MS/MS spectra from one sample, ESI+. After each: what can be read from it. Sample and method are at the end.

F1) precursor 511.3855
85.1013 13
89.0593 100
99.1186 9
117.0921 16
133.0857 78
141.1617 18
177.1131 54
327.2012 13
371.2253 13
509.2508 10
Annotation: Likely formula C26H54O9 ([M+H]+, ion C26H55O9+). Likely class: Organooxygen compounds. Eluted at 251 s.
Assigned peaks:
371.2253 = C16H35O9+
327.2012 = C14H31O8+
177.1131 = C8H17O4+
133.0857 = C6H13O3+
89.0593 = C4H9O2+
85.1013 = C6H13+
Chance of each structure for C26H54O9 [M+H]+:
CCCCCCCCCCOCCOCCOCCOCCOCCOCCOCCOCCO, p=0.30
CC(C)CCCCCCCOCCOCCOCCOCCOCCOCCOCCOCCO, p=0.04
CCCCCC(CCC)COCCOCCOCCOCCOCCOCCOCCOCCO, p=0.04
something else, p=0.62

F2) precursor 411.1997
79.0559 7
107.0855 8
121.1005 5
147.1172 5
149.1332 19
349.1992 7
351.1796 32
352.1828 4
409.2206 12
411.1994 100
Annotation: Likely formula C19H32O8 ([M+Na]+, ion C19H32NaO8+). Eluted at 219 s.
Assigned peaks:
411.1994 = C19H32NaO8+ precursor
349.1992 = C18H30NaO5+ (CH2O3 lost)
149.1332 = C11H17+
147.1172 = C11H15+
121.1005 = C9H13+
107.0855 = C8H11+

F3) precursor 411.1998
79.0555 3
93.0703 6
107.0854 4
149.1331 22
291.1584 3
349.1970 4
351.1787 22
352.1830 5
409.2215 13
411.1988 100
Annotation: Likely formula C19H32O8 ([M+Na]+, ion C19H32NaO8+). Eluted at 218 s.
Assigned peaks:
411.1988 = C19H32NaO8+ precursor
349.1970 = C18H30NaO5+ (CH2O3 lost)
291.1584 = C17H23O4+
149.1331 = C11H17+
107.0854 = C8H11+
93.0703 = C7H9+

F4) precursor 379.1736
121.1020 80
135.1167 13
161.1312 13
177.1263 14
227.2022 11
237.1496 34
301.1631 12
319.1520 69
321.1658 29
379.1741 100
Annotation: Likely formula C18H28O7 ([M+Na]+, ion C18H28NaO7+). Eluted at 192 s.
Assigned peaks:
379.1741 = C18H28NaO7+ precursor
321.1658 = C16H26NaO5+ (C2H2O2 lost)
319.1520 = C16H24NaO5+ (C2H4O2 lost)
237.1496 = C14H21O3+
177.1263 = C12H17O+
161.1312 = C12H17+
135.1167 = C10H15+
121.1020 = C9H13+

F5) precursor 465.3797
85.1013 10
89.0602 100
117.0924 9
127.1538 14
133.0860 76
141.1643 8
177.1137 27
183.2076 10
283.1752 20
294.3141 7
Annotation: Likely formula C25H52O7 ([M+H]+, ion C25H53O7+). Eluted at 321 s.
Assigned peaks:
283.1752 = C12H27O7+
141.1643 = C10H21+
85.1013 = C6H13+
Chance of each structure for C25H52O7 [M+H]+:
CCCCCCCCCCCCCOCCOCCOCCOCCOCCOCCO, p=0.30
CC(C)CCCCCCCCCCOCCOCCOCCOCCOCCOCCO, p=0.05
something else, p=0.65

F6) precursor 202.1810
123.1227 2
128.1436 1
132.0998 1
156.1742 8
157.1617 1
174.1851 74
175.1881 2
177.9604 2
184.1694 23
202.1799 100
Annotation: Likely formula C11H23NO2 ([M+H]+, ion C11H24NO2+). Eluted at 192 s.
Assigned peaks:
202.1799 = C11H24NO2+ precursor
184.1694 = C11H22NO+ (H2O lost)
174.1851 = C10H24NO+ (CO lost)
156.1742 = C10H22N+ (CH2O2 lost)
Chance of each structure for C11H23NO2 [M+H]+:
CCCCCCCCN(C=O)CCO (in silico), p=0.18
something else, p=0.82

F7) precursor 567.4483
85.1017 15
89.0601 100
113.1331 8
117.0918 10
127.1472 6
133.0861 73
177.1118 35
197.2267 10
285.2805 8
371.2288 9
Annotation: Likely formula C30H62O9 ([M+H]+, ion C30H63O9+). Likely class: Organooxygen compounds. Eluted at 335 s.
Assigned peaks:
371.2288 = C16H35O9+
197.2267 = C14H29+
177.1118 = C8H17O4+
133.0861 = C6H13O3+
127.1472 = C9H19+
117.0918 = C6H13O2+
113.1331 = C8H17+
89.0601 = C4H9O2+
85.1017 = C6H13+
Chance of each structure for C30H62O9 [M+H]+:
CCCCCCCCCCCCCCOCCOCCOCCOCCOCCOCCOCCOCCO, p=0.49
something else, p=0.51

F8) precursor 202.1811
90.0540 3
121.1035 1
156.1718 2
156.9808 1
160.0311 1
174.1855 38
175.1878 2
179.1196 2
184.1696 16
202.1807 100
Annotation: Likely formula C11H23NO2 ([M+H]+, ion C11H24NO2+). Eluted at 190 s.
Assigned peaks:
202.1807 = C11H24NO2+ precursor
184.1696 = C11H22NO+ (H2O lost)
174.1855 = C10H24NO+ (CO lost)
90.0540 = C3H8NO2+
Chance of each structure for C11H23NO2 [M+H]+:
CCCCCCCCN(C=O)CCO (in silico), p=0.18
something else, p=0.82

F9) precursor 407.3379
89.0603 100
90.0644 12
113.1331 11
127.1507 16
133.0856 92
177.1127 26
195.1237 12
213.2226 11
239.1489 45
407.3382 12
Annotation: Level 3: C22H46O6 | [M+H]+ | Laureth-5 or isomer | CCCCCCCCCCCCOCCOCCOCCOCCOCCO Branching and double-bond position are not determined by this spectrum. Eluted at 301 s.
Assigned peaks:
407.3382 = C22H47O6+ precursor
239.1489 = C10H23O6+
195.1237 = C8H19O5+
113.1331 = C8H17+

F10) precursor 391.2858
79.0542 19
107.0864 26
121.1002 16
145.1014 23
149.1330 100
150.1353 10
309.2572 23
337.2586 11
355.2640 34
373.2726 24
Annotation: Likely formula C24H38O4 ([M+H]+, ion C24H39O4+). Likely class: Steroids and steroid derivatives. Eluted at 218 s.
Assigned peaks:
373.2726 = C24H37O3+ (H2O lost)
355.2640 = C24H35O2+ (2 H2O lost)
309.2572 = C23H33+ (CH6O4 lost)
149.1330 = C11H17+
145.1014 = C11H13+
121.1002 = C9H13+
107.0864 = C8H11+
79.0542 = C6H7+
Chance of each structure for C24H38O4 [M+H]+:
12-Ketolithocholic acid, CC(CCC(=O)O)C1CCC2C3CCC4CC(O)CCC4(C)C3CC(=O)C12C, p=0.20
3beta-Hydroxy-11-oxo-5beta-cholan-24-oic Acid, CC(CCC(=O)O)C1CCC2C3CCC4CC(O)CCC4(C)C3C(=O)CC12C, p=0.06
3a,7k-chenodeoxy-cholic-acid, CC(CCC(=O)O)C1CCC2C3C(=O)CC4CC(O)CCC4(C)C3CCC12C, p=0.06
7beta-Hydroxy-12-oxo-5beta-cholan-24-oic Acid, CC(CCC(=O)O)C1CCC2C3C(O)CC4CCCCC4(C)C3CC(=O)C12C, p=0.03
something else, p=0.65

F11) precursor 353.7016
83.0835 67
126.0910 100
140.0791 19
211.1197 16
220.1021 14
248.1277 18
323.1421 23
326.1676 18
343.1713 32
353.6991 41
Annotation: Not annotated. Eluted at 188 s.

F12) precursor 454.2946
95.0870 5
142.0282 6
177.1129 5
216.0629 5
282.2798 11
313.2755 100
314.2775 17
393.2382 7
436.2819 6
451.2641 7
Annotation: Level 3: LPE 16:0 | C21H44NO7P | [M+H]+. Eluted at 265 s.
Assigned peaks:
436.2819 = C21H43NO6P+ (H2O lost)
393.2382 = C19H38O6P+ (C2H7NO lost)
282.2798 = C18H36NO+
216.0629 = C5H15NO6P+
177.1129 = C8H17O4+

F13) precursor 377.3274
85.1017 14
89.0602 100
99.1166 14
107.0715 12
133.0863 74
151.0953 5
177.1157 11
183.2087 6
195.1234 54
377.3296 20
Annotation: Likely formula C21H44O5 ([M+H]+, ion C21H45O5+). Likely class: Organooxygen compounds. Eluted at 328 s.
Assigned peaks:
377.3296 = C21H45O5+ precursor
195.1234 = C8H19O5+
151.0953 = C6H15O4+
99.1166 = C7H15+
85.1017 = C6H13+
Chance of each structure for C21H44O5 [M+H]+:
2-[2-[2-(2-tridecoxyethoxy)ethoxy]ethoxy]ethanol, CCCCCCCCCCCCCOCCOCCOCCOCCO, p=0.43
2-[2-[2-[2-(11-methyldodecoxy)ethoxy]ethoxy]ethoxy]ethanol, CC(C)CCCCCCCCCCOCCOCCOCCOCCO, p=0.05
something else, p=0.52

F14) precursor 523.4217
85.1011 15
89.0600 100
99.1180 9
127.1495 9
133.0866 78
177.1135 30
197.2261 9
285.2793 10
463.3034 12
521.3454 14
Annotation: Likely formula C28H58O8 ([M+H]+, ion C28H59O8+). Eluted at 339 s.
Assigned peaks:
285.2793 = C18H37O2+
197.2261 = C14H29+
85.1011 = C6H13+
Chance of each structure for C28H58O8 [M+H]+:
CCCCCCCCCCCCCCOCCOCCOCCOCCOCCOCCOCCO, p=0.45
something else, p=0.55

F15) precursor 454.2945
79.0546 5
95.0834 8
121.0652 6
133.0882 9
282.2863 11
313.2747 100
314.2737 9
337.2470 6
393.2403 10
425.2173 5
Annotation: [M+H]+ of LPE 16:0, C21H44NO7P (rule-based lipid annotation). Branching and the place of the chain on the backbone are not determined. Eluted at 267 s.
Assigned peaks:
393.2403 = C19H38O6P+ (C2H7NO lost)
313.2747 = C19H37O3+
121.0652 = C8H9O+
79.0546 = C6H7+

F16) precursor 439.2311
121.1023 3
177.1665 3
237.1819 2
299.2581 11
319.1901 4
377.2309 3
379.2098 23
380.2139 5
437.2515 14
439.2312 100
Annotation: Likely formula C21H36O8 ([M+Na]+, ion C21H36NaO8+). Eluted at 243 s.
Assigned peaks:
439.2312 = C21H36NaO8+ precursor
377.2309 = C20H34NaO5+ (CH2O3 lost)
319.1901 = C19H27O4+
299.2581 = C18H35O3+
237.1819 = C13H26NaO2+

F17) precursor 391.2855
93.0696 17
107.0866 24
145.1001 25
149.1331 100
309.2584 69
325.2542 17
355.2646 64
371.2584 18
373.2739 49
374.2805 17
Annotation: C24H38O4, [M+H]+: 12-Ketolithocholic acid or an isomer (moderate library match). CC(CCC(=O)O)C1CCC2C3CCC4CC(O)CCC4(C)C3CC(=O)C12C. (Lipids and lipid-like molecules > Steroids and steroid derivatives). Eluted at 220 s.
Assigned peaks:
373.2739 = C24H37O3+ (H2O lost)
355.2646 = C24H35O2+ (2 H2O lost)
309.2584 = C23H33+ (CH6O4 lost)
149.1331 = C11H17+
145.1001 = C11H13+
93.0696 = C7H9+

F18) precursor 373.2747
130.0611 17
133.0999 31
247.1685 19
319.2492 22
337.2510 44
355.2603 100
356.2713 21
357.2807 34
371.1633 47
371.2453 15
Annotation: The ion is C24H37O3+. Eluted at 236 s.
Assigned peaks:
356.2713 = C24H36O2+•
355.2603 = C24H35O2+ (H2O lost)
337.2510 = C24H33O+ (2 H2O lost)
247.1685 = C16H23O2+
133.0999 = C10H13+

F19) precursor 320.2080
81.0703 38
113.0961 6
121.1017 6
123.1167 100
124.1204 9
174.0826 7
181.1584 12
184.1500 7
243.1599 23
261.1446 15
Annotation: Likely formula C15H26O6 ([M+NH4]+, ion C15H30NO6+). Eluted at 210 s.
Assigned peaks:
243.1599 = C13H23O4+ (C2H7NO2 lost)
181.1584 = C12H21O+
123.1167 = C9H15+
121.1017 = C9H13+
113.0961 = C7H13O+
81.0703 = C6H9+

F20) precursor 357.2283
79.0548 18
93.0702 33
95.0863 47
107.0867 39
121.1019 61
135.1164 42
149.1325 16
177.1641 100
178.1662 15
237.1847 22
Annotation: Likely formula C19H32O6 ([M+H]+, ion C19H33O6+). Eluted at 242 s.
Assigned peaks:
237.1847 = C15H25O2+
177.1641 = C13H21+
149.1325 = C11H17+
135.1164 = C10H15+
121.1019 = C9H13+
95.0863 = C7H11+
93.0702 = C7H9+
79.0548 = C6H7+

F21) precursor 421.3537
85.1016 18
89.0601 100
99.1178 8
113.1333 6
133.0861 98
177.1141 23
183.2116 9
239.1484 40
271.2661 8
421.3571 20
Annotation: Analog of Laureth-5 (CCCCCCCCCCCCOCCOCCOCCOCCOCCO); mass difference +14.0157, +CH2. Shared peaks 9, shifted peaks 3. That gives C23H48O6 ([M+H]+). Likely change: one more CH2 (methylated form or homolog). The link is tentative. Eluted at 323 s.
Assigned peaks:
239.1484 = C10H23O6+
183.2116 = C13H27+
113.1333 = C8H17+
85.1016 = C6H13+

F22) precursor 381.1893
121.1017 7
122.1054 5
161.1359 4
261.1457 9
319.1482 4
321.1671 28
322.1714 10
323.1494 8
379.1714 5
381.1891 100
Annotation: Likely formula C18H30O7 ([M+Na]+, ion C18H30NaO7+). Eluted at 197 s.
Assigned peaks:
381.1891 = C18H30NaO7+ precursor
321.1671 = C16H26NaO5+ (C2H4O2 lost)
261.1457 = C14H22NaO3+
121.1017 = C9H13+
Chance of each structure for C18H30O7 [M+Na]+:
2-[6-(2,4-diacetyloxybutyl)-3-methyloxan-2-yl]ethyl acetate, CC(=O)OCCC(CC1CCC(C)C(CCOC(C)=O)O1)OC(C)=O, p=0.18
something else, p=0.82

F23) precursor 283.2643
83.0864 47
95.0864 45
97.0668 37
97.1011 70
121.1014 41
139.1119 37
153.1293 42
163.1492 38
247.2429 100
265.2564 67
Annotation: The ion is C18H35O2+. Eluted at 308 s.
Assigned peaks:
247.2429 = C18H31+ (2 H2O lost)
139.1119 = C9H15O+
121.1014 = C9H13+
97.1011 = C7H13+
95.0864 = C7H11+
83.0864 = C6H11+

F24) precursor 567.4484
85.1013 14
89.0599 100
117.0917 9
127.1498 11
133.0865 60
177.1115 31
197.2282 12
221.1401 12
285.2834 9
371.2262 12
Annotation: Likely formula C30H62O9 ([M+H]+, ion C30H63O9+). Likely class: Organooxygen compounds. Eluted at 334 s.
Assigned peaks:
371.2262 = C16H35O9+
177.1115 = C8H17O4+
133.0865 = C6H13O3+
117.0917 = C6H13O2+
89.0599 = C4H9O2+
85.1013 = C6H13+
Chance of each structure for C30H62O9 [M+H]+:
CCCCCCCCCCCCCCOCCOCCOCCOCCOCCOCCOCCOCCO, p=0.49
something else, p=0.51

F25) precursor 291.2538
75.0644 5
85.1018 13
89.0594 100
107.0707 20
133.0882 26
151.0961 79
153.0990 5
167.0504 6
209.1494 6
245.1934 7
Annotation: Likely formula C16H34O4 ([M+H]+, ion C16H35O4+). Eluted at 257 s.
Assigned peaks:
151.0961 = C6H15O4+
107.0707 = C4H11O3+
85.1018 = C6H13+
Chance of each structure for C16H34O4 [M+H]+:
2-[2-(2-decoxyethoxy)ethoxy]ethanol, CCCCCCCCCCOCCOCCOCCO, p=0.30
2-[2-[2-(8-methylnonoxy)ethoxy]ethoxy]ethanol, CC(C)CCCCCCCOCCOCCOCCO, p=0.16
2-[2-[2-(7-methylnonoxy)ethoxy]ethoxy]ethanol, CCC(C)CCCCCCOCCOCCOCCO, p=0.06
2-[2-[2-(3-methylnonoxy)ethoxy]ethoxy]ethanol, CCCCCCC(C)CCOCCOCCOCCO, p=0.06
something else, p=0.42

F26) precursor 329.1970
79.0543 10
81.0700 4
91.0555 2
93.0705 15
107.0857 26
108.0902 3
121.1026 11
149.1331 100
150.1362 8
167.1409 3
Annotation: Likely formula C17H28O6 ([M+H]+, ion C17H29O6+). Likely class: Carboxylic acids and derivatives. Eluted at 219 s.
Assigned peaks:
149.1331 = C11H17+
107.0857 = C8H11+
93.0705 = C7H9+
79.0543 = C6H7+

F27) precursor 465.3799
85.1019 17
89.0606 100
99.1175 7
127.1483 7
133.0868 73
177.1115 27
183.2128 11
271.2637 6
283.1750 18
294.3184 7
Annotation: Likely formula C25H52O7 ([M+H]+, ion C25H53O7+). Eluted at 320 s.
Assigned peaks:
283.1750 = C12H27O7+
271.2637 = C17H35O2+
127.1483 = C9H19+
99.1175 = C7H15+
85.1019 = C6H13+
Chance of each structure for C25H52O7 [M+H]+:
CCCCCCCCCCCCCOCCOCCOCCOCCOCCOCCO, p=0.30
CC(C)CCCCCCCCCCOCCOCCOCCOCCOCCOCCO, p=0.05
something else, p=0.65

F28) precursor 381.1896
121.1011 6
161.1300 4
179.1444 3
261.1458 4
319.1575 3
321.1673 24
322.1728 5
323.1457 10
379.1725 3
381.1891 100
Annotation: Likely formula C18H30O7 ([M+Na]+, ion C18H30NaO7+). Eluted at 194 s.
Assigned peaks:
381.1891 = C18H30NaO7+ precursor
323.1457 = C15H24NaO6+ (C3H6O lost)
321.1673 = C16H26NaO5+ (C2H4O2 lost)
261.1458 = C14H22NaO3+
121.1011 = C9H13+
Chance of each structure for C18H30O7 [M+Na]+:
2-[6-(2,4-diacetyloxybutyl)-3-methyloxan-2-yl]ethyl acetate, CC(=O)OCCC(CC1CCC(C)C(CCOC(C)=O)O1)OC(C)=O, p=0.16
something else, p=0.84

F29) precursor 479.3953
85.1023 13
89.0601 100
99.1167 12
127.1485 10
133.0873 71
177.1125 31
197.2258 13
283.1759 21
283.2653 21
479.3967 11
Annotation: Likely formula C26H54O7 ([M+H]+, ion C26H55O7+). Likely class: Organooxygen compounds. Eluted at 341 s.
Assigned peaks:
479.3967 = C26H55O7+ precursor
283.1759 = C12H27O7+
197.2258 = C14H29+
127.1485 = C9H19+
99.1167 = C7H15+
Chance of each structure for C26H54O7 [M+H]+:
3,6,9,12,15,18-Hexaoxadotriacontan-1-ol, CCCCCCCCCCCCCCOCCOCCOCCOCCOCCOCCO, p=0.47
something else, p=0.53

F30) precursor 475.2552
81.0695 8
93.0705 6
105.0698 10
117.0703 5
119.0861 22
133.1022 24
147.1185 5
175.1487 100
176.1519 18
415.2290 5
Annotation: Level 4: C23H38O10 | [M+H]+. Eluted at 226 s.
Assigned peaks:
175.1487 = C13H19+
119.0861 = C9H11+
117.0703 = C9H9+
105.0698 = C8H9+
93.0705 = C7H9+
81.0695 = C6H9+

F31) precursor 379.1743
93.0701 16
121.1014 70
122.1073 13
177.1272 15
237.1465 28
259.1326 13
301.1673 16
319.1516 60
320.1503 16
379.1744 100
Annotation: Likely formula C18H28O7 ([M+Na]+, ion C18H28NaO7+). Likely class: Carboxylic acids and derivatives. Eluted at 191 s.
Assigned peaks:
379.1744 = C18H28NaO7+ precursor
319.1516 = C16H24NaO5+ (C2H4O2 lost)
259.1326 = C16H19O3+
237.1465 = C12H22NaO3+
177.1272 = C12H17O+
121.1014 = C9H13+
93.0701 = C7H9+

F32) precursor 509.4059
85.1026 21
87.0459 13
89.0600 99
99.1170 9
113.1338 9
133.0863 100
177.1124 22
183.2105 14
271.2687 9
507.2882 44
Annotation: Likely formula C27H56O8 ([M+H]+, ion C27H57O8+). Eluted at 319 s.
Assigned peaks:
183.2105 = C13H27+
99.1170 = C7H15+
Chance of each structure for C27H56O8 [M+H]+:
CCCCCCCCCCCCCOCCOCCOCCOCCOCCOCCOCCO, p=0.13
CC(C)CCCCCCCCCCOCCOCCOCCOCCOCCOCCOCCO, p=0.09
something else, p=0.78

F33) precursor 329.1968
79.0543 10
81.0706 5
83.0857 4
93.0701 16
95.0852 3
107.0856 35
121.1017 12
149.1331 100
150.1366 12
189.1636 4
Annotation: Likely formula C17H28O6 ([M+H]+, ion C17H29O6+). Likely class: Carboxylic acids and derivatives. Eluted at 218 s.
Assigned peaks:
149.1331 = C11H17+
121.1017 = C9H13+
107.0856 = C8H11+
93.0701 = C7H9+
81.0706 = C6H9+
79.0543 = C6H7+

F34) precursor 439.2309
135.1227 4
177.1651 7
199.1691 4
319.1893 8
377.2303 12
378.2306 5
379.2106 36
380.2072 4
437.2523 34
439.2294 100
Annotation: Likely formula C21H36O8 ([M+Na]+, ion C21H36NaO8+). Likely class: Carboxylic acids and derivatives. Eluted at 241 s.
Assigned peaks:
439.2294 = C21H36NaO8+ precursor
377.2303 = C20H34NaO5+ (CH2O3 lost)
199.1691 = C12H23O2+

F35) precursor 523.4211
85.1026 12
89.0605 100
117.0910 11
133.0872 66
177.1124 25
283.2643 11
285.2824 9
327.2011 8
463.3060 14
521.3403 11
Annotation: Likely formula C28H58O8 ([M+H]+, ion C28H59O8+). Likely class: Organooxygen compounds. Eluted at 337 s.
Assigned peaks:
327.2011 = C14H31O8+
283.2643 = C18H35O2+
117.0910 = C6H13O2+
Chance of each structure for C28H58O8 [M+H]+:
CCCCCCCCCCCCCCOCCOCCOCCOCCOCCOCCOCCO, p=0.45
something else, p=0.55

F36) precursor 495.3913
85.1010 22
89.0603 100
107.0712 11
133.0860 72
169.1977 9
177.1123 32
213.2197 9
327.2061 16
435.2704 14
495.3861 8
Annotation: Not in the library, but it fragments like Laureth-5 (CCCCCCCCCCCCOCCOCCOCCOCCOCCO) offset by +88.0524 = +C4H8O2. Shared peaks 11, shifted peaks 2. That gives C26H54O8 ([M+H]+). The link is tentative. Eluted at 295 s.
Assigned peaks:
495.3861 = C26H55O8+ precursor
177.1123 = C8H17O4+
133.0860 = C6H13O3+
89.0603 = C4H9O2+
85.1010 = C6H13+

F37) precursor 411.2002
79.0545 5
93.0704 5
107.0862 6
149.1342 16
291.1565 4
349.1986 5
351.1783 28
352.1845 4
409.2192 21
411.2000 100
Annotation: Likely formula C19H32O8 ([M+Na]+, ion C19H32NaO8+). Likely class: Carboxylic acids and derivatives. Eluted at 217 s.
Assigned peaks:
411.2000 = C19H32NaO8+ precursor
351.1783 = C17H28NaO6+ (C2H4O2 lost)
349.1986 = C18H30NaO5+ (CH2O3 lost)
291.1565 = C15H24NaO4+
107.0862 = C8H11+
93.0704 = C7H9+
79.0545 = C6H7+

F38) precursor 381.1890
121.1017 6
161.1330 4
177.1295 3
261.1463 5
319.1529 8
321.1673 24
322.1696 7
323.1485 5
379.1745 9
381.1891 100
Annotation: Likely formula C18H30O7 ([M+Na]+, ion C18H30NaO7+). Eluted at 193 s.
Assigned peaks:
381.1891 = C18H30NaO7+ precursor
321.1673 = C16H26NaO5+ (C2H4O2 lost)
261.1463 = C14H22NaO3+
161.1330 = C12H17+
121.1017 = C9H13+
Chance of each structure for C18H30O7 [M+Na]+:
2-[6-(2,4-diacetyloxybutyl)-3-methyloxan-2-yl]ethyl acetate, CC(=O)OCCC(CC1CCC(C)C(CCOC(C)=O)O1)OC(C)=O, p=0.16
something else, p=0.84

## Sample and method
Organism or sample type: Homo sapiens
MS platform: maXis
Study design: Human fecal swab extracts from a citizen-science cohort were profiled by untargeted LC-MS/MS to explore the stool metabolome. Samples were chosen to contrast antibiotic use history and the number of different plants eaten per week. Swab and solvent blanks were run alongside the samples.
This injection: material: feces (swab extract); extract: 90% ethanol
Data set: AMG 500 09202016
Accession: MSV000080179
